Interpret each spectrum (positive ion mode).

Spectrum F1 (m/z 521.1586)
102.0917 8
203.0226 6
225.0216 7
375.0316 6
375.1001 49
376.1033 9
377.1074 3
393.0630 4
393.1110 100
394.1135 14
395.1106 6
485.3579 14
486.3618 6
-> No annotation. Retention time: 0.9 min.

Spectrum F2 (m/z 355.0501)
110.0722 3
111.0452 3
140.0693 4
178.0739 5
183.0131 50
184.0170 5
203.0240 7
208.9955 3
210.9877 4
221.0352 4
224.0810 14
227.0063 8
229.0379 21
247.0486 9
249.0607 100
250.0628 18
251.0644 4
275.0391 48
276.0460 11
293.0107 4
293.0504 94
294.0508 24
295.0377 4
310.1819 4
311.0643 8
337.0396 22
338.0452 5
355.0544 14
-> No annotation. Retention time: 0.9 min.

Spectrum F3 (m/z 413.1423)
133.8890 1
140.0700 4
147.1066 1
148.0521 1
183.1011 1 C10H15O3+
185.0432 1 C6H10NaO5+
189.0546 3 C11H9O3+
203.0240 2
221.0378 1
250.0811 7 C11H15NaO5+•
251.0887 13 C11H16NaO5+ (C6H10O5 lost)
252.0941 2
321.0455 1
365.0364 1
383.0481 2
413.1412 100 C17H26NaO10+ precursor
-> Likely formula C17H26O10 ([M+Na]+, ion C17H26NaO10+). Retention time: 0.9 min.
Candidates for C17H26O10 [M+Na]+, with the chance of each: COc1cc(CC(O)CO)cc(OC)c1OC1OC(CO)C(O)C(O)C1O: 0.48 | none of these: 0.52

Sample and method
Listed for the study as a whole: Homo sapiens, environmental samples
Mass spectrometer: Orbitrap (Q-Exactive)
Study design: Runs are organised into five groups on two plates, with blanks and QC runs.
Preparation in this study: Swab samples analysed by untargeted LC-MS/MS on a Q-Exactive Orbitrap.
Material: swab
